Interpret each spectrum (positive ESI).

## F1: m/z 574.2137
strong (>30%): 161.0598 [C10H9O2+] 162.0676 [C10H10O2+•] 147.0442 [C9H7O2+] 133.0650 [C9H9O+]
medium (5-30%): 197.0446 [C9H9O5+] 119.0494 [C8H7O+] 105.0704 [C8H9+] 327.0862 179.0704 [C10H11O3+] 359.1128 137.0599 [C8H9O2+] 151.0755 [C9H11O2+] 149.0600 [C9H9O2+] 91.0548 [C7H7+] 150.0676 130.0414
weak (<5%): 111.0445 181.0495
Annotation: Ion C25H36NO14+, likely [M+NH4]+ of C25H32O14; structure open. Confidence 0.98. Energy setting: 27.5.

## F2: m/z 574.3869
strong (>30%): 184.0734 [C5H15NO4P+]
medium (5-30%): 86.0971 [C5H12N+] 574.3881 [C30H57NO7P+ precursor] 125.0001 [C2H6O4P+]
weak (<5%): 60.0816
Annotation: The ion is C30H57NO7P+. Likely class: Glycerophospholipids. Confidence 0.98. Energy setting: 27.5.

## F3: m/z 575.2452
strong (>30%): 163.0390 [C9H7O3+] 575.2451 [C25H39N2O13+ precursor]
medium (5-30%): 85.0291 [C4H5O2+] 127.0391 [C6H7O3+] 97.0290 [C5H5O2+] 145.0497 [C6H9O4+] 251.1387 [C13H19N2O3+]
weak (<5%): 145.0287 [C9H5O2+] 135.0440 72.0817 234.1128 109.0286 413.1939 69.0342 81.0341
Annotation: The ion is C25H39N2O13+. Likely class: Organooxygen compounds. Confidence 0.94. Energy setting: 27.5.

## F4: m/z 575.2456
strong (>30%): 163.0391 [C9H7O3+] 575.2455 [C25H39N2O13+ precursor]
medium (5-30%): 413.1916 [C19H29N2O8+] 85.0291 [C4H5O2+] 145.0288 [C9H5O2+]
weak (<5%): 135.0445 97.0290 234.1125 72.0814
Annotation: Ion C25H39N2O13+, likely [M+H]+ of C25H38N2O13; structure open. Likely class: Organooxygen compounds. Confidence 0.90. Energy setting: 27.5.

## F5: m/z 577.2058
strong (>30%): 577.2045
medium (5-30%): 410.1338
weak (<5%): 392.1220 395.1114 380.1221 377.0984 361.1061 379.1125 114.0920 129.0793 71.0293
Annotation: Unknown. Energy setting: 27.5.

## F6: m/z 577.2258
strong (>30%): 577.2256 [C27H38NaO12+ precursor]
medium (5-30%): 415.1728 [C21H28NaO7+] 247.0940 [C12H16NaO4+]
weak (<5%): 190.0603 [C9H11NaO3+•] 217.0839 [C11H14NaO3+]
Annotation: The ion is C27H38NaO12+. Confidence 1.00. Energy setting: 27.5.

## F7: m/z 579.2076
strong (>30%): 167.0703 [C9H11O3+] 579.2076 [C28H35O13+ precursor]
medium (5-30%): 173.0598 [C11H9O2+] 181.0495 [C9H9O4+] 205.0861 [C12H13O3+] 145.0649 [C10H9O+] 233.0806 [C13H13O4+]
weak (<5%): 387.1441 [C21H23O7+] 235.0964 417.1546 117.0703
Annotation: The ion is C28H35O13+. Likely class: Lignan glycosides. Confidence 1.00. Energy setting: 27.5.

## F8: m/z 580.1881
strong (>30%): 580.1874 [C23H34NO16+ precursor] 152.0707 [C8H10NO2+] 108.0813 [C7H10N+] 136.0758 [C8H10NO+]
medium (5-30%): 106.0657 [C7H8N+] 85.0291 [C4H5O2+] 124.0759 [C7H10NO+] 170.0814 [C8H12NO3+] 134.0603 [C8H8NO+] 127.0393 [C6H7O3+] 69.0344 [C4H5O+] 109.0288 [C6H5O2+] 163.0390 [C9H7O3+] 97.0290 [C5H5O2+] 81.0344 [C5H5O+] 313.2227
weak (<5%): 536.1962 99.0445 [C5H7O2+]
Annotation: Formula only (level 4): ion C23H34NO16+; adduct uncertain. Energy setting: 27.5.

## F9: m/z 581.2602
strong (>30%): 315.1954 [C20H27O3+] 297.1848 [C20H25O2+] 197.0963 [C14H13O+] 279.1743 [C20H23O+] 215.1066 [C14H15O2+] 95.0862 [C7H11+] 333.2065 [C20H29O4+]
medium (5-30%): 85.0290 [C4H5O2+] 545.2389 [C29H37O10+ loss of 2 H2O] 185.0960 [C13H13O+] 581.2617 [C29H41O12+ precursor] 127.0392 [C6H7O3+] 241.1222 [C16H17O2+] 239.1434 [C17H19O+] 237.1277 [C17H17O+] 272.1403 [C17H20O3+•] 223.1115 [C16H15O+] 267.1748 [C19H23O+]
Annotation: Ion formula probably C29H41O12+. Likely class: Prenol lipids. Confidence 0.84. Energy setting: 27.5.

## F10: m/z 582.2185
strong (>30%): 167.0704 [C9H11O3+] 373.1282 [C20H21O7+]
medium (5-30%): 355.1176 [C20H19O6+] 385.1270 403.1386 [C21H23O8+] 201.0551 [C12H9O3+] 145.0648 [C10H9O+] 295.0968 [C18H15O4+] 85.0291 [C4H5O2+] 263.0697 323.0915 203.0702 [C12H11O3+] 231.0651 [C13H11O4+] 219.0654 [C12H11O4+] 175.0756 [C11H11O2+] 340.0945 235.0758 [C16H11O2+] 337.1071
Annotation: Ion C27H36NO13+, likely [M+NH4]+ of C27H32O13; structure open. Confidence 0.97. Energy setting: 27.5.

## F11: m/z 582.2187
strong (>30%): 355.1178 [C20H19O6+] 373.1284 [C20H21O7+] 201.0547 [C12H9O3+]
medium (5-30%): 263.0703 [C17H11O3+] 337.1071 295.0965 [C18H15O4+] 167.0704 [C9H11O3+] 323.0914 235.0759 [C16H11O2+] 153.0546 [C8H9O3+] 267.1010 163.0393 [C9H7O3+] 175.0753 [C11H11O2+] 327.1231 [C19H19O5+] 280.0732 203.0706 [C12H11O3+] 322.0827 220.0973 [C12H14NO3+]
Annotation: Ion C27H36NO13+, likely [M+NH4]+ of C27H32O13; structure open. Confidence 0.94. Energy setting: 27.5.

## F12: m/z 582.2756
strong (>30%): 81.0706 [C6H9+] 85.0292 [C4H5O2+] 105.0186 [C3H5O4+] 127.0395 [C6H7O3+]
medium (5-30%): 137.1327 [C10H17+] 97.0289 [C5H5O2+] 87.0084 [C3H3O3+] 249.0605 [C9H13O8+] 231.0496 [C9H11O7+] 69.0343 [C4H5O+] 145.0493 [C6H9O4+] 109.0289 [C6H5O2+] 81.0343 [C5H5O+]
weak (<5%): 95.0860 [C7H11+] 393.1006 159.0274 383.8109 133.8596
Annotation: Ion C25H44NO14+, likely [M+NH4]+ of C25H40O14; structure open. Confidence 0.99. Energy setting: 27.5.

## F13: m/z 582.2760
strong (>30%): 81.0706 [C6H9+] 85.0291 [C4H5O2+] 105.0187 [C3H5O4+] 127.0393 [C6H7O3+]
medium (5-30%): 137.1327 [C10H17+] 87.0083 [C3H3O3+] 231.0500 [C9H11O7+] 95.0861 [C7H11+] 97.0289 [C5H5O2+] 109.0289 [C6H5O2+] 249.0604 [C9H13O8+] 145.0497 [C6H9O4+] 69.0344 [C4H5O+] 159.0290 [C6H7O5+] 99.0445 [C5H7O2+] 79.0551 [C6H7+]
weak (<5%): 81.0342 [C5H5O+] 393.1023 [C15H21O12+]
Annotation: Ion C25H44NO14+, likely [M+NH4]+ of C25H40O14; structure open. Confidence 0.99. Energy setting: 27.5.

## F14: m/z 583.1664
strong (>30%): 121.0287 [C7H5O2+]
medium (5-30%): 163.0390 [C9H7O3+] 261.0395 [C13H9O6+] 547.1448 [C26H27O13+ loss of 2 H2O] 231.0286 [C12H7O5+] 529.1341 [C26H25O12+ loss of 3 H2O] 511.1243 [C26H23O11+ loss of H8O4] 411.0927 [C18H19O11+] 445.1137 [C22H21O10+] 427.1028 481.1136 [C25H21O10+] 207.0289 [C10H7O5+] 273.0397 [C14H9O6+] 285.0395 [C15H9O6+] 217.0491 [C12H9O4+] 219.0292 [C11H7O5+] 249.0395 [C12H9O6+] 205.0493 [C11H9O4+]
Annotation: Ion C26H31O15+, likely [M+H]+ of C26H30O15; structure open. Confidence 0.93. Energy setting: 27.5.
Possible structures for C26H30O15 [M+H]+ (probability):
O=C(CC(=O)c1c(O)c(C2OCC(O)C(O)C2O)c(O)c(C2OC(CO)C(O)C(O)C2O)c1O)c1ccc(O)cc1, p=0.12
not listed, p=0.88

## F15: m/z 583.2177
strong (>30%): 137.0599 [C8H9O2+] 181.0497 [C9H9O4+]
medium (5-30%): 225.0760 [C11H13O5+] 208.0734 [C11H12O4+•] 151.0393 [C8H7O3+] 165.0548 [C9H9O3+] 153.0544 [C8H9O3+] 180.0785 167.0702 [C9H11O3+] 207.0651 [C11H11O4+] 205.0863 [C12H13O3+] 161.0597 [C10H9O2+] 193.0499 [C10H9O4+] 175.0758 [C11H11O2+] 339.1237 [C20H19O5+] 123.0442 [C7H7O2+] 357.1344 [C20H21O6+] 565.2068 [C31H33O10+ loss of H2O]
Annotation: Ion C31H35O11+, likely [M+H]+ of C31H34O11; structure open. Confidence 0.84. Energy setting: 27.5.

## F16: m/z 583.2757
strong (>30%): 335.2216 [C20H31O4+] 317.2112 [C20H29O3+] 119.0858 [C9H11+] 95.0861 [C7H11+]
medium (5-30%): 145.1013 [C11H13+] 105.0703 [C8H9+] 131.0860 [C10H11+] 173.1323 [C13H17+] 159.1168 [C12H15+] 93.0705 [C7H9+] 157.1009 [C12H13+] 81.0706 [C6H9+] 109.1018 [C8H13+] 183.1168 [C14H15+] 123.0805 [C8H11O+] 133.1015 [C10H13+] 185.1323 [C14H17+] 299.2010 [C20H27O2+]
Annotation: Ion C29H43O12+, likely [M+H]+ of C29H42O12; structure open. Confidence 0.93. Energy setting: 27.5.

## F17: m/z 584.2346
strong (>30%): 375.1438 [C20H23O7+] 357.1331 [C20H21O6+] 167.0704 [C9H11O3+] 315.1230 [C18H19O5+]
medium (5-30%): 203.0706 [C12H11O3+] 325.1068 283.0961 [C17H15O4+] 161.0598 [C10H9O2+] 205.0861 [C12H13O3+] 193.0867 [C11H13O3+] 209.0805 [C11H13O4+] 387.1443 [C21H23O7+] 297.1114 211.0965 [C11H15O4+] 191.0700 [C11H11O3+] 149.0598 [C9H9O2+] 405.1540 [C21H25O8+] 327.1219
Annotation: Ion C27H38NO13+, likely [M+NH4]+ of C27H34O13; structure open. Confidence 0.94. Energy setting: 27.5.

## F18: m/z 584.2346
strong (>30%): 375.1438 [C20H23O7+] 357.1331 [C20H21O6+] 167.0704 [C9H11O3+] 315.1230 [C18H19O5+]
medium (5-30%): 203.0706 [C12H11O3+] 325.1068 283.0961 [C17H15O4+] 161.0598 [C10H9O2+] 205.0861 [C12H13O3+] 193.0867 [C11H13O3+] 209.0805 [C11H13O4+] 387.1443 [C21H23O7+] 297.1114 211.0965 [C11H15O4+] 191.0700 [C11H11O3+] 149.0598 [C9H9O2+] 405.1540 [C21H25O8+] 327.1219
Annotation: Ion C27H38NO13+, likely [M+NH4]+ of C27H34O13; structure open. Confidence 0.94. Energy setting: 27.5.

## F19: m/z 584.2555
strong (>30%): 85.0291 [C4H5O2+] 127.0392 [C6H7O3+] 105.0187 [C3H5O4+]
medium (5-30%): 97.0290 [C5H5O2+] 109.0289 [C6H5O2+] 87.0083 [C3H3O3+] 231.0499 [C9H11O7+] 141.0184 [C6H5O4+] 69.0344 [C4H5O+] 81.0343 [C5H5O+] 249.0607 [C9H13O8+] 145.0495 [C6H9O4+] 99.0446 [C5H7O2+] 159.0291 [C6H7O5+] 189.0395 [C7H9O6+] 407.0838 261.0612 [C10H13O8+] 389.0704
Annotation: Ion C24H42NO15+, likely [M+NH4]+ of C24H38O15; structure open. Confidence 0.96. Energy setting: 27.5.

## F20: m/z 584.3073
strong (>30%): 301.2163 [C20H29O2+] 283.2057 [C20H27O+]
medium (5-30%): 161.0961 [C11H13O+] 147.0807 [C10H11O+] 85.0291 [C4H5O2+] 127.0391 [C6H7O3+] 165.0912 [C10H13O2+] 319.2259 205.1220 [C13H17O2+] 135.0804 [C9H11O+] 109.0289 [C6H5O2+] 187.1118 [C13H15O+] 87.0085 [C3H3O3+] 105.0190 [C3H5O4+] 97.0288 [C5H5O2+] 163.1119 [C11H15O+]
weak (<5%): 69.0343 [C4H5O+] 273.1855 [C18H25O2+]
Annotation: Ion C29H46NO11+, likely [M+NH4]+ of C29H42O11; structure open. Likely class: Prenol lipids. Confidence 0.98. Energy setting: 27.5.

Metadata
Source given for the study: Selaginella moellendorffii
Mass spectrometer: Q Exactive
Project: Reference metabolome of Selaginella moellendorffii, several tissues, redundant spectra removed
